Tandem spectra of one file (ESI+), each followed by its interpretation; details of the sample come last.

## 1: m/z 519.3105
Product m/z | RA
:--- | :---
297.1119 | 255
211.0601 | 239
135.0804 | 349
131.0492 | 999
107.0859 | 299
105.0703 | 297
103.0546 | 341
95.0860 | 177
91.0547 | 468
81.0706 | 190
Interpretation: Tentative composition C33H43O5+. Energy setting: 27.5.
Peaks: m/z 81.0706 C6H9+; m/z 91.0547 C7H7+; m/z 95.0860 C7H11+; m/z 103.0546 C8H7+; m/z 105.0703 C8H9+; m/z 107.0859 C8H11+; m/z 131.0492 C9H7O+; m/z 135.0804 C9H11O+; m/z 211.0601 C10H11O5+; m/z 297.1119 C18H17O4+

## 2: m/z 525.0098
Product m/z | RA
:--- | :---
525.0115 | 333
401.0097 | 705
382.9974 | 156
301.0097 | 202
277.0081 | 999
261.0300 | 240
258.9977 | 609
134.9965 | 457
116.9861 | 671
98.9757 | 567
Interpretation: No confident match or formula. Energy setting: 27.5.

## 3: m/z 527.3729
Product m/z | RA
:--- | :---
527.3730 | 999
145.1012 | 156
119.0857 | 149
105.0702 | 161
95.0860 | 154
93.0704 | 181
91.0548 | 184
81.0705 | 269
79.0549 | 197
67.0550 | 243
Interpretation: Composition C33H51O5+; not identified further. Energy setting: 27.5.
Peaks: m/z 67.0550 C5H7+; m/z 79.0549 C6H7+; m/z 81.0705 C6H9+; m/z 91.0548 C7H7+; m/z 93.0704 C7H9+; m/z 95.0860 C7H11+; m/z 105.0702 C8H9+; m/z 119.0857 C9H11+; m/z 145.1012 C11H13+; m/z 527.3730 C33H51O5+ (precursor)

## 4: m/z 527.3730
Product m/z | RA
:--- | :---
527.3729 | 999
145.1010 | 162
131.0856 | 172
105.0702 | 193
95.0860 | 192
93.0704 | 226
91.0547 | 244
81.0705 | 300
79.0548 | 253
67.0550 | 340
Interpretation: Composition C33H51O5+; not identified further. Energy setting: 27.5.
Peaks: m/z 67.0550 C5H7+; m/z 79.0548 C6H7+; m/z 81.0705 C6H9+; m/z 91.0547 C7H7+; m/z 93.0704 C7H9+; m/z 95.0860 C7H11+; m/z 105.0702 C8H9+; m/z 131.0856 C10H11+; m/z 145.1010 C11H13+; m/z 527.3729 C33H51O5+ (precursor)

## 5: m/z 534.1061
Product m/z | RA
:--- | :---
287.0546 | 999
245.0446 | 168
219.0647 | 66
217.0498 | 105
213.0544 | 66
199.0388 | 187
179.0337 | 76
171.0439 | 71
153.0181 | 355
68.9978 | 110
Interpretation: Not annotated. Energy setting: 27.5.

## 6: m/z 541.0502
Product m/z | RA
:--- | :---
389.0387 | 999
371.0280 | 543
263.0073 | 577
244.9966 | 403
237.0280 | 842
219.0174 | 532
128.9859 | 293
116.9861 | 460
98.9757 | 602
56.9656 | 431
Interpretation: No confident match or formula. Energy setting: 27.5.

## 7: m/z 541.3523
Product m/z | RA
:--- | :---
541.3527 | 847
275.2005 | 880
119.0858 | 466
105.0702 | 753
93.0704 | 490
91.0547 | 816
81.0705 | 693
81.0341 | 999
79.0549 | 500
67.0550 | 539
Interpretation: Composition C33H49O6+; not identified further. Energy setting: 27.5.
Peaks: m/z 67.0550 C5H7+; m/z 79.0549 C6H7+; m/z 81.0341 C5H5O+; m/z 81.0705 C6H9+; m/z 91.0547 C7H7+; m/z 93.0704 C7H9+; m/z 105.0702 C8H9+; m/z 119.0858 C9H11+; m/z 275.2005 C18H27O2+; m/z 541.3527 C33H49O6+ (precursor)

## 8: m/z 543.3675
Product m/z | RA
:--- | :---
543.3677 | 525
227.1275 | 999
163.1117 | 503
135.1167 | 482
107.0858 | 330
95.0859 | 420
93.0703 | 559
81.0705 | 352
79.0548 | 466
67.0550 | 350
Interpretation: Composition C33H51O6+; not identified further. Energy setting: 27.5.
Peaks: m/z 67.0550 C5H7+; m/z 79.0548 C6H7+; m/z 81.0705 C6H9+; m/z 93.0703 C7H9+; m/z 95.0859 C7H11+; m/z 107.0858 C8H11+; m/z 135.1167 C10H15+; m/z 163.1117 C11H15O+; m/z 227.1275 C12H19O4+; m/z 543.3677 C33H51O6+ (precursor)

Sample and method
Study organism: Morella rubra
MS platform: Q Exactive
Project: Reference metabolome of Morella rubra, several tissues, redundant spectra removed
